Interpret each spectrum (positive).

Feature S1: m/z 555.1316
* 69.034; 12 "C4H5O+"
* 70.074; 19
* 70.078; 15
* 97.029; 14
* 119.019; 14
* 161.029; 20
* 169.035; 10
* 173.029; 12
* 185.029; 11
* 187.045; 9
* 235.046; 9
* 261.037; 19
* 317.082; 25
* 405.079; 14
* 423.091; 105
* 511.128; 12
* 537.118; 128 "C19H16F3N10O6+ (H2O lost)"
* 555.132; 1000 "C19H18F3N10O7+ precursor"
-> Best formula C19H17F3N10O7 as [M+H]+; not identified further. Energy setting: 27.5.

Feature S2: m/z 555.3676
* 55.055; 218 "C4H7+"
* 67.055; 544 "C5H7+"
* 79.055; 310 "C6H7+"
* 81.070; 352 "C6H9+"
* 91.055; 338 "C7H7+"
* 93.070; 285 "C7H9+"
* 95.086; 241 "C7H11+"
* 105.070; 294 "C8H9+"
* 109.101; 255 "C8H13+"
* 117.070; 189 "C9H9+"
* 119.086; 260 "C9H11+"
* 129.070; 234 "C10H9+"
* 131.085; 242 "C10H11+"
* 143.085; 217 "C11H11+"
* 145.101; 177 "C11H13+"
* 155.085; 204 "C12H11+"
* 537.357; 286 "C34H49O5+ (H2O lost)"
* 555.368; 1000 "C34H51O6+ precursor"
-> The ion is C34H51O6+. Estimated probability 0.98. Energy setting: 27.5.

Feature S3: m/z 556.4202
* 57.071; 422 "C4H9+"
* 67.055; 182 "C5H7+"
* 70.066; 168
* 71.086; 302 "C5H11+"
* 79.055; 191 "C6H7+"
* 81.071; 209 "C6H9+"
* 93.070; 217 "C7H9+"
* 95.086; 418 "C7H11+"
* 107.085; 197 "C8H11+"
* 135.117; 437 "C10H15+"
* 145.101; 203 "C11H13+"
* 163.112; 550 "C11H15O+"
* 227.127; 706 "C12H19O4+"
* 283.154; 579 "C15H23O5+"
* 283.262; 466 "C18H35O2+"
* 300.290; 333 "C18H38NO2+"
* 313.273; 1000 "C19H37O3+"
* 521.383; 738 "C31H53O6+ (H2O + NH3 lost)"
-> The ion is C31H58NO7+. Class: Glycerolipids. Estimated probability 0.99. Energy setting: 27.5.

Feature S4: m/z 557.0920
* 137.023; 733 "C7H5O3+"
* 163.039; 55 "C9H7O3+"
* 229.049; 54 "C13H9O4+"
* 257.044; 55 "C14H9O5+"
* 302.042; 53
* 303.047; 122
* 405.060; 70 "C22H13O8+ (C4H8O6 lost)"
* 407.076; 141 "C22H15O8+ (C4H6O6 lost)"
* 421.054; 156 "C22H13O9+ (C4H8O5 lost)"
* 423.071; 96 "C22H15O9+ (C4H6O5 lost)"
* 433.055; 71 "C23H13O9+ (C3H8O5 lost)"
* 467.097; 676 "C24H19O10+ (C2H2O4 lost)"
* 475.066; 125 "C25H15O10+ (CH6O4 lost)"
* 493.076; 103 "C25H17O11+ (CH2O2 + H2O lost)"
* 503.059; 59 "C26H15O11+ (3 H2O lost)"
* 521.071; 179 "C26H17O12+ (2 H2O lost)"
* 539.081; 238 "C26H19O13+ (H2O lost)"
* 557.092; 1000 "C26H21O14+ precursor"
-> Tentative composition C26H21O14+. Estimated probability 0.88. Energy setting: 27.5.

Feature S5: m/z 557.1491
* 97.029; 461 "C5H5O2+"
* 127.039; 1000 "C6H7O3+"
* 137.023; 78 "C7H5O3+"
* 233.044; 61 "C12H9O5+"
-> The ion is best explained as C24H29O15+. Energy setting: 27.5.

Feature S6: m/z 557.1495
* 89.039; 67 "C7H5+"
* 97.029; 182 "C5H5O2+"
* 117.034; 191 "C8H5O+"
* 145.028; 467 "C9H5O2+"
* 149.060; 62 "C9H9O2+"
* 167.034; 41 "C8H7O4+"
* 177.054; 1000 "C10H9O3+"
* 291.086; 43 "C15H15O6+"
-> Tentative composition C24H29O15+. Estimated probability 0.76. Energy setting: 27.5.

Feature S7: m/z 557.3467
* 55.055; 301 "C4H7+"
* 67.055; 417 "C5H7+"
* 79.055; 420 "C6H7+"
* 81.070; 391 "C6H9+"
* 91.055; 444 "C7H7+"
* 93.070; 311 "C7H9+"
* 97.102; 209 "C7H13+"
* 105.070; 291 "C8H9+"
* 119.086; 237 "C9H11+"
* 131.085; 273 "C10H11+"
* 137.060; 353 "C8H9O2+"
* 145.101; 211 "C11H13+"
* 167.070; 1000 "C9H11O3+"
* 391.153; 271
* 465.300; 355 "C30H41O4+ (C3H8O3 lost)"
* 529.351; 280 "C32H49O6+ (CO lost)"
* 539.336; 528 "C33H47O6+ (H2O lost)"
* 557.346; 776 "C33H49O7+ precursor"
-> The ion is C33H49O7+. Estimated probability 0.97. Energy setting: 27.5.

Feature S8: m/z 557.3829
* 55.055; 257 "C4H7+"
* 67.055; 431 "C5H7+"
* 79.055; 368 "C6H7+"
* 81.070; 480 "C6H9+"
* 91.055; 407 "C7H7+"
* 93.070; 397 "C7H9+"
* 95.086; 323 "C7H11+"
* 105.070; 364 "C8H9+"
* 119.086; 286 "C9H11+"
* 131.086; 365 "C10H11+"
* 143.085; 297 "C11H11+"
* 145.101; 293 "C11H13+"
* 157.101; 267 "C12H13+"
* 171.117; 307 "C13H15+"
* 447.325; 312 "C31H43O2+ (C3H10O4 lost)"
* 465.336; 295 "C31H45O3+ (C3H8O3 lost)"
* 539.372; 1000 "C34H51O5+ (H2O lost)"
* 557.384; 621 "C34H53O6+ precursor"
-> The ion is C34H53O6+. Estimated probability 1.00. Energy setting: 27.5.

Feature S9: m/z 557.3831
* 55.055; 303 "C4H7+"
* 67.055; 980 "C5H7+"
* 79.055; 737 "C6H7+"
* 81.034; 272 "C5H5O+"
* 81.070; 987 "C6H9+"
* 91.055; 588 "C7H7+"
* 93.070; 829 "C7H9+"
* 95.086; 639 "C7H11+"
* 105.070; 418 "C8H9+"
* 107.049; 282 "C7H7O+"
* 107.086; 401 "C8H11+"
* 109.101; 286 "C8H13+"
* 117.070; 289 "C9H9+"
* 131.086; 355 "C10H11+"
* 159.117; 266 "C12H15+"
* 279.159; 616 "C16H23O4+"
* 539.373; 305 "C34H51O5+ (H2O lost)"
* 557.383; 1000 "C34H53O6+ precursor"
-> The ion is C34H53O6+. Estimated probability 0.97. Energy setting: 27.5.

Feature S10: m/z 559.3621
* 67.055; 818 "C5H7+"
* 79.055; 722 "C6H7+"
* 81.070; 825 "C6H9+"
* 91.055; 738 "C7H7+"
* 93.070; 936 "C7H9+"
* 95.086; 700 "C7H11+"
* 105.070; 692 "C8H9+"
* 107.086; 651 "C8H11+"
* 119.086; 592 "C9H11+"
* 133.101; 451 "C10H13+"
* 135.117; 560 "C10H15+"
* 145.101; 457 "C11H13+"
* 147.117; 399 "C11H15+"
* 163.111; 566 "C11H15O+"
* 227.127; 1000 "C12H19O4+"
* 259.205; 678 "C18H27O+"
* 283.153; 448 "C15H23O5+"
* 333.242; 595 "C21H33O3+"
-> The ion is C33H51O7+. Estimated probability 0.96. Energy setting: 27.5.

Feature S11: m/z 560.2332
* 55.055; 47 "C4H7+"
* 57.071; 189 "C4H9+"
* 149.023; 1000 "C8H5O3+"
* 175.075; 44 "C11H11O2+"
* 203.070; 70 "C12H11O3+"
* 205.086; 101 "C12H13O3+"
* 277.143; 414 "C16H21O4+"
-> C25H38NO13+; most likely C25H34O13 as [M+NH4]+. No structure assigned. Estimated probability 0.98. Energy setting: 27.5.

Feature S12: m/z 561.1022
* 167.070; 109 "C9H11O3+"
* 237.054; 40 "C15H9O3+"
* 265.049; 89 "C16H9O4+"
* 291.028; 43
* 293.044; 90 "C17H9O5+"
* 319.023; 71
* 429.061; 43 "C24H13O8+ (C5H8O4 lost)"
* 457.054; 69 "C25H13O9+ (C4H8O3 lost)"
* 485.049; 99
* 487.103; 40 "C27H19O9+ (C2H2O3 lost)"
* 497.086; 123 "C28H17O9+ (CH2O2 + H2O lost)"
* 515.097; 167 "C28H19O10+ (CH2O2 lost)"
* 543.092; 1000 "C29H19O11+ (H2O lost)"
-> C29H21O12+; most likely C29H20O12 as [M+H]+. No structure assigned. Estimated probability 0.92. Energy setting: 27.5.
Ranked candidates for C29H20O12 [M+H]+: Verrulactone E, COc1cc(O)c2c(c1)C1=CC(=O)C3(O)c4c(OC)cc(O)c5c(=O)oc6cc(O)c(O)c(c6c45)C3C1(C)OC2=O (0.04); COc1cc2occ(-c3c(C(C)=O)cc4c(=O)c5c(C(=O)O)c(O)c(O)cc5oc4c3C(C)=O)c(=O)c2cc1OC (in silico) (0.04); COc1cc(O)c2c(=O)oc3c(-c4c(O)c(O)cc5oc(=O)c6c(OC)cc(OC)cc6c45)c(O)c(O)cc3c2c1 (in silico) (0.04); other (0.88)

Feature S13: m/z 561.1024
* 119.049; 27 "C8H7O+"
* 147.044; 91 "C9H7O2+"
* 313.070; 41 "C17H13O6+"
* 329.044; 32
* 342.052; 23
* 411.049; 24
* 413.065; 76 "C24H13O7+ (C5H8O5 lost)"
* 415.044; 44
* 441.060; 260 "C25H13O8+ (C4H8O4 lost)"
* 445.092; 28 "C25H17O8+ (C4H4O4 lost)"
* 469.054; 50
* 471.108; 75 "C27H19O8+ (C2H2O4 lost)"
* 487.065; 147 "C26H15O10+ (C3H6O2 lost)"
* 513.046; 43
* 517.112; 36 "C28H21O10+ (CO2 lost)"
* 531.055; 129 "C27H15O12+ (C2H6 lost)"
* 543.091; 31 "C29H19O11+ (H2O lost)"
* 561.102; 1000 "C29H21O12+ precursor"
-> C29H21O12+; most likely C29H20O12 as [M+H]+. No structure assigned. Estimated probability 0.75. Energy setting: 27.5.
Ranked candidates for C29H20O12 [M+H]+: Alternarlactone B, COc1cc(O)c2c(c1)C1=CC(=O)C3(O)Oc4c(O)cc5oc(=O)c6c(O)cc(OC)cc6c5c4C3C1(C)OC2=O (0.08); Verrulactone E, COc1cc(O)c2c(c1)C1=CC(=O)C3(O)c4c(OC)cc(O)c5c(=O)oc6cc(O)c(O)c(c6c45)C3C1(C)OC2=O (0.07); other (0.85)

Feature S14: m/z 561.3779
* 67.055; 807 "C5H7+"
* 79.055; 689 "C6H7+"
* 81.070; 905 "C6H9+"
* 91.055; 402 "C7H7+"
* 93.070; 780 "C7H9+"
* 95.086; 843 "C7H11+"
* 105.070; 339 "C8H9+"
* 107.086; 549 "C8H11+"
* 109.101; 269 "C8H13+"
* 121.101; 370 "C9H13+"
* 135.117; 562 "C10H15+"
* 145.101; 340 "C11H13+"
* 163.112; 477 "C11H15O+"
* 227.127; 1000 "C12H19O4+"
* 261.221; 347 "C18H29O+"
* 283.154; 403 "C15H23O5+"
* 335.258; 642 "C21H35O3+"
* 543.367; 431 "C33H51O6+ (H2O lost)"
-> The ion is C33H53O7+. Estimated probability 0.96. Energy setting: 27.5.

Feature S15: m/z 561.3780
* 67.055; 571 "C5H7+"
* 79.055; 442 "C6H7+"
* 81.070; 1000 "C6H9+"
* 91.055; 563 "C7H7+"
* 93.070; 501 "C7H9+"
* 95.086; 371 "C7H11+"
* 105.070; 671 "C8H9+"
* 107.086; 325 "C8H11+"
* 119.086; 674 "C9H11+"
* 121.101; 367 "C9H13+"
* 133.101; 294 "C10H13+"
* 147.117; 838 "C11H15+"
* 165.127; 270 "C11H17O+"
* 241.195; 284 "C18H25+"
* 259.205; 511 "C18H27O+"
* 267.159; 269 "C15H23O4+"
* 285.169; 444 "C15H25O5+"
* 333.242; 377 "C21H33O3+"
-> The ion is C33H53O7+. Estimated probability 0.98. Energy setting: 27.5.

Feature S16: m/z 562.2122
* 97.029; 1000 "C5H5O2+"
* 121.028; 103 "C7H5O2+"
* 217.049; 108 "C12H9O4+"
* 235.060; 74 "C12H11O5+"
* 253.071; 50 "C12H13O6+"
* 315.085; 99
-> Best formula C24H32O14 as [M+NH4]+; not identified further. Energy setting: 27.5.

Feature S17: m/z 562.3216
* 55.055; 162 "C4H7+"
* 67.055; 564 "C5H7+"
* 69.071; 173 "C5H9+"
* 79.055; 310 "C6H7+"
* 81.034; 176 "C5H5O+"
* 81.070; 554 "C6H9+"
* 91.055; 541 "C7H7+"
* 93.070; 370 "C7H9+"
* 95.049; 168 "C6H7O+"
* 95.086; 165 "C7H11+"
* 105.070; 411 "C8H9+"
* 107.086; 322 "C8H11+"
* 109.101; 504 "C8H13+"
* 133.101; 574 "C10H13+"
* 151.112; 285 "C10H15O+"
* 253.143; 1000 "C14H21O4+"
* 271.153; 171 "C14H23O5+"
* 365.232; 930 "C21H33O5+ (C6H15NO6 lost)"
-> C27H48NO11+; most likely C27H44O11 as [M+NH4]+. No structure assigned. Estimated probability 0.99. Energy setting: 27.5.

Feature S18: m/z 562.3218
* 55.055; 149 "C4H7+"
* 67.055; 555 "C5H7+"
* 79.055; 320 "C6H7+"
* 81.034; 162 "C5H5O+"
* 81.070; 553 "C6H9+"
* 91.055; 448 "C7H7+"
* 93.070; 328 "C7H9+"
* 95.086; 206 "C7H11+"
* 105.070; 432 "C8H9+"
* 107.086; 364 "C8H11+"
* 109.101; 543 "C8H13+"
* 133.101; 637 "C10H13+"
* 151.112; 348 "C10H15O+"
* 253.143; 1000 "C14H21O4+"
* 271.154; 164 "C14H23O5+"
* 273.185; 192 "C18H25O2+"
* 291.195; 313 "C18H27O3+"
* 365.232; 608 "C21H33O5+ (C6H15NO6 lost)"
-> C27H48NO11+; most likely C27H44O11 as [M+NH4]+. No structure assigned. Estimated probability 0.99. Energy setting: 27.5.

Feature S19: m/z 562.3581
* 67.055; 327 "C5H7+"
* 79.055; 492 "C6H7+"
* 81.034; 964 "C5H5O+"
* 81.070; 409 "C6H9+"
* 83.086; 245 "C6H11+"
* 91.055; 380 "C7H7+"
* 93.070; 249 "C7H9+"
* 95.050; 391 "C6H7O+"
* 97.065; 914 "C6H9O+"
* 105.070; 318 "C8H9+"
* 193.122; 373 "C12H17O2+"
* 211.133; 323 "C12H19O3+"
* 267.159; 1000 "C15H23O4+"
* 285.170; 243 "C15H25O5+"
* 380.197; 374
* 459.274; 515 "C27H39O6+ (CH13NO4 lost)"
* 477.284; 420 "C27H41O7+ (CH11NO3 lost)"
* 491.205; 291
-> C28H52NO10+; most likely C28H48O10 as [M+NH4]+. No structure assigned. Estimated probability 0.96. Energy setting: 27.5.

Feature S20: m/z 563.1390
* 253.049; 72 "C15H9O4+"
* 271.060; 49 "C15H11O5+"
* 281.044; 47 "C16H9O5+"
* 282.052; 70
* 299.055; 157 "C16H11O6+"
* 315.086; 1000 "C17H15O6+"
-> C26H27O14+; most likely C26H26O14 as [M+H]+. No structure assigned. Class: Isoflavonoids. Estimated probability 0.96. Energy setting: 27.5.

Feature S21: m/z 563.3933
* 67.055; 705 "C5H7+"
* 79.055; 408 "C6H7+"
* 81.070; 1000 "C6H9+"
* 91.055; 411 "C7H7+"
* 93.070; 430 "C7H9+"
* 95.086; 494 "C7H11+"
* 105.070; 377 "C8H9+"
* 107.086; 246 "C8H11+"
* 109.101; 214 "C8H13+"
* 119.086; 335 "C9H11+"
* 121.101; 386 "C9H13+"
* 123.117; 270 "C9H15+"
* 147.117; 497 "C11H15+"
* 261.221; 311 "C18H29O+"
* 267.159; 324 "C15H23O4+"
* 285.169; 348 "C15H25O5+"
* 335.258; 449 "C21H35O3+"
* 545.380; 216
-> The ion is C33H55O7+. Estimated probability 0.98. Energy setting: 27.5.

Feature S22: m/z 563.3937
* 67.055; 635 "C5H7+"
* 79.055; 391 "C6H7+"
* 81.070; 1000 "C6H9+"
* 91.055; 313 "C7H7+"
* 93.070; 389 "C7H9+"
* 95.086; 517 "C7H11+"
* 105.070; 353 "C8H9+"
* 107.086; 247 "C8H11+"
* 119.086; 277 "C9H11+"
* 121.101; 275 "C9H13+"
* 123.117; 279 "C9H15+"
* 147.117; 506 "C11H15+"
* 165.127; 217 "C11H17O+"
* 261.221; 319 "C18H29O+"
* 267.159; 307 "C15H23O4+"
* 285.169; 386 "C15H25O5+"
* 335.257; 363 "C21H35O3+"
* 545.383; 201 "C33H53O6+ (H2O lost)"
-> The ion is C33H55O7+. Estimated probability 0.98. Energy setting: 27.5.

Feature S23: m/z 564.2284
* 95.050; 97 "C6H7O+"
* 111.044; 110 "C6H7O2+"
* 119.086; 221 "C9H11+"
* 123.080; 49 "C8H11O+"
* 127.039; 130 "C6H7O3+"
* 147.080; 83 "C10H11O+"
* 171.117; 61 "C13H15+"
* 175.075; 800 "C11H11O2+"
* 199.111; 93 "C14H15O+"
* 215.106; 80 "C14H15O2+"
* 217.123; 52 "C14H17O2+"
* 219.102; 99 "C13H15O3+"
* 233.117; 215 "C14H17O3+"
* 261.112; 1000 "C15H17O4+"
* 279.122; 94 "C15H19O5+"
* 317.065; 108
* 335.148; 164 "C18H23O6+"
* 353.160; 161 "C18H25O7+"
-> Tentative composition C24H38NO14+. Estimated probability 0.79. Energy setting: 27.5.

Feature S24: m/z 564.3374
* 67.055; 697 "C5H7+"
* 69.071; 346 "C5H9+"
* 79.055; 394 "C6H7+"
* 81.070; 823 "C6H9+"
* 91.055; 434 "C7H7+"
* 93.070; 635 "C7H9+"
* 95.086; 281 "C7H11+"
* 97.065; 407 "C6H9O+"
* 105.070; 355 "C8H9+"
* 107.086; 362 "C8H11+"
* 119.086; 269 "C9H11+"
* 137.059; 489 "C8H9O2+"
* 149.133; 264 "C11H17+"
* 159.117; 293 "C12H15+"
* 255.160; 427 "C14H23O4+"
* 269.175; 1000 "C15H25O4+"
* 275.200; 287 "C18H27O2+"
* 349.236; 386
-> C27H50NO11+; most likely C27H46O11 as [M+NH4]+. No structure assigned. Estimated probability 0.94. Energy setting: 27.5.

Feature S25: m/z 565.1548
* 271.060; 1000 "C15H11O5+"
-> The ion is C26H29O14+. Estimated probability 1.00. Energy setting: 27.5.

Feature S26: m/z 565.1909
* 67.055; 40 "C5H7+"
* 69.034; 63 "C4H5O+"
* 79.055; 70 "C6H7+"
* 81.034; 55 "C5H5O+"
* 81.070; 41 "C6H9+"
* 85.029; 84 "C4H5O2+"
* 107.049; 120 "C7H7O+"
* 109.029; 53 "C6H5O2+"
* 109.065; 116 "C7H9O+"
* 127.039; 61 "C6H7O3+"
* 137.060; 955 "C8H9O2+"
* 155.070; 48 "C8H11O3+"
* 163.075; 98 "C10H11O2+"
* 167.070; 1000 "C9H11O3+"
* 181.086; 67 "C10H13O3+"
* 317.138; 232 "C18H21O5+"
-> The ion is C27H33O13+. Estimated probability 0.96. Energy setting: 27.5.

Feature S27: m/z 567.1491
* 91.054; 35 "C7H7+"
* 137.060; 41 "C8H9O2+"
* 165.055; 55 "C9H9O3+"
* 167.070; 77 "C9H11O3+"
* 178.062; 76 "C10H10O3+•"
* 180.078; 70 "C10H12O3+•"
* 284.067; 39 "C16H12O5+•"
* 315.050; 55 "C16H11O7+"
* 330.073; 38 "C17H14O7+•"
* 341.065; 79 "C18H13O7+"
* 345.097; 50 "C18H17O7+"
* 491.092; 50
* 493.112; 114 "C26H21O10+ (C3H6O2 lost)"
* 519.092; 129 "C27H19O11+ (C2H8O lost)"
* 521.144; 48 "C28H25O10+ (CH2O2 lost)"
* 523.159; 336 "C28H27O10+ (CO2 lost)"
* 549.139; 130 "C29H25O11+ (H2O lost)"
* 567.149; 1000 "C29H27O12+ precursor"
-> Tentative composition C29H27O12+. Estimated probability 0.82. Energy setting: 27.5.

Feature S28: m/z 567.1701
* 97.029; 67 "C5H5O2+"
* 119.049; 89 "C8H7O+"
* 127.039; 1000 "C6H7O3+"
* 147.044; 367 "C9H7O2+"
-> The ion is C26H31O14+. Class: Cinnamic acids and derivatives. Estimated probability 1.00. Energy setting: 27.5.

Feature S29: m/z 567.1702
* 69.034; 161 "C4H5O+"
* 81.034; 149 "C5H5O+"
* 85.029; 228 "C4H5O2+"
* 87.008; 84 "C3H3O3+"
* 97.029; 73 "C5H5O2+"
* 99.044; 58 "C5H7O2+"
* 105.018; 55 "C3H5O4+"
* 109.029; 145 "C6H5O2+"
* 109.065; 130 "C7H9O+"
* 127.039; 212 "C6H7O3+"
* 137.059; 123 "C8H9O2+"
* 139.039; 465 "C7H7O3+"
* 145.049; 63 "C6H9O4+"
* 155.070; 60 "C8H11O3+"
* 159.029; 79 "C6H7O5+"
* 167.070; 1000 "C9H11O3+"
* 181.086; 155 "C10H13O3+"
* 319.117; 169 "C17H19O6+"
-> The ion is C26H31O14+. Estimated probability 0.99. Energy setting: 27.5.
